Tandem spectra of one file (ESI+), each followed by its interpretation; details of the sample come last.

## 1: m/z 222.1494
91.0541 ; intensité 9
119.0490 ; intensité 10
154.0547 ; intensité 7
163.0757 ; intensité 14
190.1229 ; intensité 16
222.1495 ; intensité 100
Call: Composition C13H20NO2+; not identified further. Estimated probability 0.90. Eluted at 166 s.
Assigned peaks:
- 91.0541: C7H7+
- 119.0490: C8H7O+
- 163.0757: C10H11O2+ loss of C3H9N
- 190.1229: C12H16NO+ loss of CH4O
- 222.1495: precursor

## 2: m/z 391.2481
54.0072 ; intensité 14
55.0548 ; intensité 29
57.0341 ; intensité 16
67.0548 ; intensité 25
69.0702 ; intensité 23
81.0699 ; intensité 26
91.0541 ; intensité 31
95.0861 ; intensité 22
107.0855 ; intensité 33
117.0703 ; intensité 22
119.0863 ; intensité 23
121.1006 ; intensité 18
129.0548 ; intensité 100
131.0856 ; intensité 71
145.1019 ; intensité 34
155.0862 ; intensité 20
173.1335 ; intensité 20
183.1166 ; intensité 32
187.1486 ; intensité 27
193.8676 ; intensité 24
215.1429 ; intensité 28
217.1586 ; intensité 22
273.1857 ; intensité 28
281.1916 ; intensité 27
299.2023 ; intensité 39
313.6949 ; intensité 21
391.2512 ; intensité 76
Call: Composition C23H35O5+; not identified further. Estimated probability 0.99. Eluted at 272 s.
Assigned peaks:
- 55.0548: C4H7+
- 57.0341: C3H5O+
- 67.0548: C5H7+
- 69.0702: C5H9+
- 81.0699: C6H9+
- 91.0541: C7H7+
- 95.0861: C7H11+
- 107.0855: C8H11+
- 117.0703: C9H9+
- 119.0863: C9H11+
- 121.1006: C9H13+
- 129.0548: C6H9O3+
- 131.0856: C10H11+
- 145.1019: C11H13+
- 155.0862: C12H11+
- 173.1335: C13H17+
- 183.1166: C14H15+
- 187.1486: C14H19+
- 215.1429: C15H19O+
- 217.1586: C15H21O+
- 273.1857: C18H25O2+
- 391.2512: precursor

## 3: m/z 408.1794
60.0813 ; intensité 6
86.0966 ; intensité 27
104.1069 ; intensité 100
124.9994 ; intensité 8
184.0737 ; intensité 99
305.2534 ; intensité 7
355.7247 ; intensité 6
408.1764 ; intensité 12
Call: Formula C17H22FN7O4 ([M+H]+), rings plus double bonds: 10. No structure assigned. Eluted at 126 s.
Assigned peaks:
- 60.0813: C3H10N+
- 86.0966: C5H12N+
- 104.1069: C5H14NO+
- 408.1764: precursor

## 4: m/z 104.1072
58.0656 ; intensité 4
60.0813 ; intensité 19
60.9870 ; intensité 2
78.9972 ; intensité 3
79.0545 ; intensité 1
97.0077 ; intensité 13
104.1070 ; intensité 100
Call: Composition C5H14NO+; not identified further. Class: Organonitrogen compounds. Possibly formed in the source. Estimated probability 1.00. Eluted at 138 s.
Assigned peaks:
- 58.0656: C3H8N+ loss of C2H6O
- 60.0813: C3H10N+ loss of C2H4O
- 104.1070: precursor

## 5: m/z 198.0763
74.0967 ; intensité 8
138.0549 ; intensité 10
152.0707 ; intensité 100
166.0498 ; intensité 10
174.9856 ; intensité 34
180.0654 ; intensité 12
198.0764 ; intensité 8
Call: Likely formula C9H11NO4 ([M+H]+, ion C9H12NO4+). Estimated probability 0.93. Eluted at 110 s.
Assigned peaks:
- 138.0549: C7H8NO2+ loss of C2H4O2
- 152.0707: C8H10NO2+ loss of CH2O2
- 166.0498: C8H8NO3+ loss of CH4O
- 180.0654: C9H10NO3+ loss of H2O
- 198.0764: precursor

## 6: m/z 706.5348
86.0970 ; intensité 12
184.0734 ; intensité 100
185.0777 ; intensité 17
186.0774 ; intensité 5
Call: Likely formula C38H76NO8P ([M+H]+, ion C38H77NO8P+). Class: Glycerophospholipids. Estimated probability 0.97. Eluted at 537 s.
Assigned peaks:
- 86.0970: C5H12N+
- 184.0734: C5H15NO4P+

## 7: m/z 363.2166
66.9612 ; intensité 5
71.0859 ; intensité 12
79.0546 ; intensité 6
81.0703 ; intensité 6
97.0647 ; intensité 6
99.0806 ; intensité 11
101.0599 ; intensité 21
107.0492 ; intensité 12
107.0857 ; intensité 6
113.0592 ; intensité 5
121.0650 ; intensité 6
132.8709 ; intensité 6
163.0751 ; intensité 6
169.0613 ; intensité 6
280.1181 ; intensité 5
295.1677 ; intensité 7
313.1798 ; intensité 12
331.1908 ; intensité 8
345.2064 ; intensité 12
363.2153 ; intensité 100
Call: Composition C21H31O5+; not identified further. Estimated probability 0.99. Eluted at 266 s.
Assigned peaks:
- 71.0859: C5H11+
- 79.0546: C6H7+
- 81.0703: C6H9+
- 97.0647: C6H9O+
- 99.0806: C6H11O+
- 101.0599: C5H9O2+
- 107.0492: C7H7O+
- 107.0857: C8H11+
- 113.0592: C6H9O2+
- 121.0650: C8H9O+
- 163.0751: C10H11O2+
- 313.1798: C20H25O3+ loss of CH6O2
- 331.1908: C20H27O4+ loss of CH4O
- 345.2064: C21H29O4+ loss of H2O
- 363.2153: precursor

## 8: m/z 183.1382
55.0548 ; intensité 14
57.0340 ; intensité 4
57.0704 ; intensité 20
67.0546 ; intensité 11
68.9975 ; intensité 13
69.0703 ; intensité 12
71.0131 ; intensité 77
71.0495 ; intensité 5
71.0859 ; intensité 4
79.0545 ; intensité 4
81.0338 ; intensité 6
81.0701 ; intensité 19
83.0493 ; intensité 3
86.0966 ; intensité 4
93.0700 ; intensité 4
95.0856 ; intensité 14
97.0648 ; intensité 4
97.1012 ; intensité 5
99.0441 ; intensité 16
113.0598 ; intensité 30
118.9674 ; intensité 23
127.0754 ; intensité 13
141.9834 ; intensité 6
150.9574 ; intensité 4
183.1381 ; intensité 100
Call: Likely formula C11H18O2 ([M+H]+, ion C11H19O2+). Estimated probability 0.95. Eluted at 412 s.
Structure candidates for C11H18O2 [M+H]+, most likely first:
- 18% 2-hexyl-2,3-dihydropyran-4-one, CCCCCCC1CC(=O)C=CO1
- 4% 4-hexyl-3-hydroxycyclopent-2-en-1-one, CCCCCCC1CC(=O)C=C1O
- 4% 3-methyl-2-pentyl-2,3-dihydropyran-4-one, CCCCCC1OC=CC(=O)C1C
- 4% 2-methyl-2-pentyl-3H-pyran-4-one, CCCCCC1(C)CC(=O)C=CO1
- 70% other
Assigned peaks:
- 55.0548: C4H7+
- 57.0340: C3H5O+
- 57.0704: C4H9+
- 67.0546: C5H7+
- 68.9975: C3HO2+
- 69.0703: C5H9+
- 71.0131: C3H3O2+
- 71.0495: C4H7O+
- 71.0859: C5H11+
- 79.0545: C6H7+
- 81.0338: C5H5O+
- 81.0701: C6H9+
- 83.0493: C5H7O+
- 93.0700: C7H9+ loss of C4H10O2
- 95.0856: C7H11+ loss of C4H8O2
- 97.0648: C6H9O+ loss of C5H10O
- 97.1012: C7H13+ loss of C4H6O2
- 99.0441: C5H7O2+ loss of C6H12
- 113.0598: C6H9O2+ loss of C5H10
- 127.0754: C7H11O2+ loss of C4H8
- 183.1381: precursor

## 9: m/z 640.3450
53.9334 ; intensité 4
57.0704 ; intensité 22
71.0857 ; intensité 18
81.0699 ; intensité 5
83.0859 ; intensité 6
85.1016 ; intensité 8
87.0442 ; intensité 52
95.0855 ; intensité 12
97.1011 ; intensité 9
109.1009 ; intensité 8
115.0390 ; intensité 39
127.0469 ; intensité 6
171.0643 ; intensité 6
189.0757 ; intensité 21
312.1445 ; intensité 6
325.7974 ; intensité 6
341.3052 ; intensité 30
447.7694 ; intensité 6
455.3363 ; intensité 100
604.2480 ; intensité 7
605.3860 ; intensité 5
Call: Composition C29H55NO12P+; not identified further. Class: Glycerophospholipids. Estimated probability 0.97. Eluted at 447 s.
Assigned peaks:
- 57.0704: C4H9+
- 71.0857: C5H11+
- 81.0699: C6H9+
- 83.0859: C6H11+
- 85.1016: C6H13+
- 87.0442: C4H7O2+
- 95.0855: C7H11+
- 97.1011: C7H13+
- 109.1009: C8H13+
- 115.0390: C5H7O3+
- 171.0643: C8H11O4+
- 189.0757: C8H13O5+
- 312.1445: C15H22NO6+
- 341.3052: C21H41O3+
- 455.3363: C26H47O6+

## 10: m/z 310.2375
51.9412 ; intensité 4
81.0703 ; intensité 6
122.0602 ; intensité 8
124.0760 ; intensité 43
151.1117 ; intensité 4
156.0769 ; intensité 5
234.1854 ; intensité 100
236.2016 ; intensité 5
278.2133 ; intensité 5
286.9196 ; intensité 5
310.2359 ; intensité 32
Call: Best ion formula, uncertain: C18H32NO3+. Estimated probability 0.73. Eluted at 244 s.
Assigned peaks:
- 81.0703: C6H9+
- 122.0602: C7H8NO+
- 124.0760: C7H10NO+
- 151.1117: C10H15O+
- 234.1854: C15H24NO+ loss of C3H8O2
- 236.2016: C15H26NO+ loss of C3H6O2
- 310.2359: precursor

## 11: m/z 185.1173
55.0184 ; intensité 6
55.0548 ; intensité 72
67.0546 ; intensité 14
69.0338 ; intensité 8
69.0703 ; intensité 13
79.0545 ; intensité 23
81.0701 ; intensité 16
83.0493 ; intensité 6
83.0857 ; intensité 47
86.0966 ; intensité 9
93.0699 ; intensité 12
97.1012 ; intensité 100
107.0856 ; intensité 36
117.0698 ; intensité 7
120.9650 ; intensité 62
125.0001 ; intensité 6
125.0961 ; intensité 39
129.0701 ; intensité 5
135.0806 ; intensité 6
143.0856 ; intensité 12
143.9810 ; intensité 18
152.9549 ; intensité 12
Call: Composition C10H17O3+; not identified further. Estimated probability 1.00. Eluted at 456 s.
Assigned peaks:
- 55.0184: C3H3O+
- 55.0548: C4H7+
- 67.0546: C5H7+
- 69.0338: C4H5O+
- 69.0703: C5H9+
- 79.0545: C6H7+
- 81.0701: C6H9+
- 83.0493: C5H7O+
- 83.0857: C6H11+
- 93.0699: C7H9+ loss of C3H8O3
- 97.1012: C7H13+ loss of C3H4O3
- 107.0856: C8H11+ loss of C2H6O3
- 117.0698: C9H9+ loss of CH8O3
- 125.0961: C8H13O+ loss of C2H4O2
- 135.0806: C9H11O+ loss of CH6O2

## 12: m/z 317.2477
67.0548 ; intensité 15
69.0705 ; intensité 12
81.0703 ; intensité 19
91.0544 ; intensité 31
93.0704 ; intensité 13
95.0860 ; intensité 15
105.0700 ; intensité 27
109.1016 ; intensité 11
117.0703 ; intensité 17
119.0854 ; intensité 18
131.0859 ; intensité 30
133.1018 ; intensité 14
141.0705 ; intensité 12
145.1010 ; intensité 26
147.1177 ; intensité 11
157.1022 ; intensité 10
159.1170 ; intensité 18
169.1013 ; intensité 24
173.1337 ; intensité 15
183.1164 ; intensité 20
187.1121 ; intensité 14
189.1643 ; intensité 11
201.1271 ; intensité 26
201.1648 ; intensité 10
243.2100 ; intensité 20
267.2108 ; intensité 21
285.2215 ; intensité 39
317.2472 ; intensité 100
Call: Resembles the [M+H-H2O]+ spectrum of FA 20:4;O (m/z 303.2319); the precursor differs by +CH2. Ion formula C21H33O2+. Reads as one more CH2 (methylated form or homolog). The formula is firmer than the structure. Eluted at 427 s.
Assigned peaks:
- 67.0548: C5H7+
- 69.0705: C5H9+
- 81.0703: C6H9+
- 91.0544: C7H7+
- 93.0704: C7H9+
- 95.0860: C7H11+
- 105.0700: C8H9+
- 109.1016: C8H13+
- 117.0703: C9H9+
- 119.0854: C9H11+
- 131.0859: C10H11+
- 133.1018: C10H13+
- 141.0705: C11H9+
- 145.1010: C11H13+
- 147.1177: C11H15+
- 157.1022: C12H13+
- 159.1170: C12H15+
- 169.1013: C13H13+
- 187.1121: C13H15O+
- 189.1643: C14H21+
- 201.1271: C14H17O+
- 201.1648: C15H21+
- 243.2100: C18H27+ loss of C3H6O2
- 267.2108: C20H27+ loss of CH6O2
- 285.2215: C20H29O+ loss of CH4O
- 317.2472: precursor

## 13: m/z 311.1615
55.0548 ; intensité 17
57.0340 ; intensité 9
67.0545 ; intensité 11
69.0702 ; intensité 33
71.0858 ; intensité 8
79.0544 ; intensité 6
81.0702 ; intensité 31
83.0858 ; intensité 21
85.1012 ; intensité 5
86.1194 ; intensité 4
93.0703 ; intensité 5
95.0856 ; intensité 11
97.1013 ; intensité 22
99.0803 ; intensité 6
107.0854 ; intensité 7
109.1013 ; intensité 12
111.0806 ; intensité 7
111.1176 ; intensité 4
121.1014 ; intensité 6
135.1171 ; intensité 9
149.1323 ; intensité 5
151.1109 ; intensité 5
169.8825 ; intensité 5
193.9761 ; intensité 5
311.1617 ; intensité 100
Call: Best ion formula, uncertain: C18H24NaO3+. This ion alone may not settle the call. Estimated probability 0.84. Eluted at 339 s.
Assigned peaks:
- 55.0548: C4H7+
- 57.0340: C3H5O+
- 67.0545: C5H7+
- 69.0702: C5H9+
- 71.0858: C5H11+
- 79.0544: C6H7+
- 81.0702: C6H9+
- 83.0858: C6H11+
- 85.1012: C6H13+
- 93.0703: C7H9+
- 95.0856: C7H11+
- 97.1013: C7H13+
- 99.0803: C6H11O+
- 107.0854: C8H11+
- 109.1013: C8H13+
- 111.0806: C7H11O+
- 111.1176: C8H15+
- 121.1014: C9H13+
- 135.1171: C10H15+
- 149.1323: C11H17+
- 151.1109: C10H15O+
- 311.1617: precursor

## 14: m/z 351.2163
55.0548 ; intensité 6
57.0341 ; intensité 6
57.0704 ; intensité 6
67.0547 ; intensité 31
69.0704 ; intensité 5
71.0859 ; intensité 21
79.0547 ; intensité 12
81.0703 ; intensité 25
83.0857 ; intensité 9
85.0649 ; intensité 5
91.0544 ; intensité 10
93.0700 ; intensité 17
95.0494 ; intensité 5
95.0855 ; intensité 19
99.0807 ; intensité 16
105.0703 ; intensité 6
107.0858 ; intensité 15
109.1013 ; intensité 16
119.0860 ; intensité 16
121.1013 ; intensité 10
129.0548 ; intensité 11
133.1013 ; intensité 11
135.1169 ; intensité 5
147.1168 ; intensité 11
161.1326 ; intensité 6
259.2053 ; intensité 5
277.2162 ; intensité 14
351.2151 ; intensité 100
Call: Composition C20H31O5+; not identified further. Estimated probability 0.99. Eluted at 280 s.
Assigned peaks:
- 55.0548: C4H7+
- 57.0341: C3H5O+
- 57.0704: C4H9+
- 67.0547: C5H7+
- 69.0704: C5H9+
- 71.0859: C5H11+
- 79.0547: C6H7+
- 81.0703: C6H9+
- 83.0857: C6H11+
- 85.0649: C5H9O+
- 91.0544: C7H7+
- 93.0700: C7H9+
- 95.0494: C6H7O+
- 95.0855: C7H11+
- 99.0807: C6H11O+
- 105.0703: C8H9+
- 107.0858: C8H11+
- 109.1013: C8H13+
- 119.0860: C9H11+
- 121.1013: C9H13+
- 129.0548: C6H9O3+
- 133.1013: C10H13+
- 135.1169: C10H15+
- 147.1168: C11H15+
- 161.1326: C12H17+
- 259.2053: C18H27O+ loss of C2H4O4
- 277.2162: C18H29O2+ loss of C2H2O3
- 351.2151: precursor

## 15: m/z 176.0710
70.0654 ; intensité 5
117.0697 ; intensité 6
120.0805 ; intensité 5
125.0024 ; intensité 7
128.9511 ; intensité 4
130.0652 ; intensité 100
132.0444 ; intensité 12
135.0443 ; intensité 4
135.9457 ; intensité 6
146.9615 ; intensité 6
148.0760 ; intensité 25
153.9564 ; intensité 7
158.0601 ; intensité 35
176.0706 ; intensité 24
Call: Likely formula C10H9NO2 ([M+H]+, ion C10H10NO2+). Estimated probability 0.79. Eluted at 140 s.
Structure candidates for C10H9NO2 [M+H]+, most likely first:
- 7% 4,5-dihydro-1H-1-benzazepine-2,3-dione, O=C1CCc2ccccc2NC1=O
- 3% Indole-3-acetic acid, O=C(O)Cc1c[nH]c2ccccc12
- 90% other
Assigned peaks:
- 117.0697: C9H9+ loss of CHNO2
- 120.0805: C8H10N+ loss of C2O2
- 130.0652: C9H8N+ loss of CH2O2
- 132.0444: C8H6NO+ loss of C2H4O
- 135.0443: C8H7O2+ loss of C2H3N
- 148.0760: C9H10NO+ loss of CO
- 158.0601: C10H8NO+ loss of H2O
- 176.0706: precursor

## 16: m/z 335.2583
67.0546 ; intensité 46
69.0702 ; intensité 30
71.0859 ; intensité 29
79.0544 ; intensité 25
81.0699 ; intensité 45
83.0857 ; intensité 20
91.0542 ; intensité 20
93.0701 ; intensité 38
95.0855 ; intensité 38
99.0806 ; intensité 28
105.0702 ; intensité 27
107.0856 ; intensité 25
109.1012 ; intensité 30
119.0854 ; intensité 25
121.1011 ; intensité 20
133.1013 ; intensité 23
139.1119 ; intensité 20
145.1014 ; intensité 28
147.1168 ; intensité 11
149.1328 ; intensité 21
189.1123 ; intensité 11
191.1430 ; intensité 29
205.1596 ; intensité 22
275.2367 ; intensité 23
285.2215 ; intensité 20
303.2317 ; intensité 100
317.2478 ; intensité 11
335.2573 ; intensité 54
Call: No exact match. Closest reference: FA 18:4 ([M+H]+ 277.2162), shifted by +58.0419 (+C3H6O). Ion C21H35O3+, neutral C21H34O3. The scaffold is a hypothesis. Eluted at 415 s.
Assigned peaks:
- 67.0546: C5H7+
- 69.0702: C5H9+
- 71.0859: C5H11+
- 79.0544: C6H7+
- 81.0699: C6H9+
- 83.0857: C6H11+
- 91.0542: C7H7+
- 93.0701: C7H9+
- 95.0855: C7H11+
- 99.0806: C6H11O+
- 105.0702: C8H9+
- 107.0856: C8H11+
- 109.1012: C8H13+
- 119.0854: C9H11+
- 121.1011: C9H13+
- 133.1013: C10H13+
- 139.1119: C9H15O+
- 145.1014: C11H13+
- 147.1168: C11H15+
- 149.1328: C11H17+
- 191.1430: C13H19O+
- 205.1596: C14H21O+
- 317.2478: C21H33O2+ loss of H2O
- 335.2573: precursor

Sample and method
Species: Mus musculus
Acquired on: Q Exactive
Preparation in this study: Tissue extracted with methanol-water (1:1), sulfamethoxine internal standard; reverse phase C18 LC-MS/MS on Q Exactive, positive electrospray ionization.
Sex: female
Material: kidney
Extract: methanol-water (1:1)
Method: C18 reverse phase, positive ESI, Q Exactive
Study: ABX 3D Mouse Plates 17-21
Tags: Antibiotics, mouse models
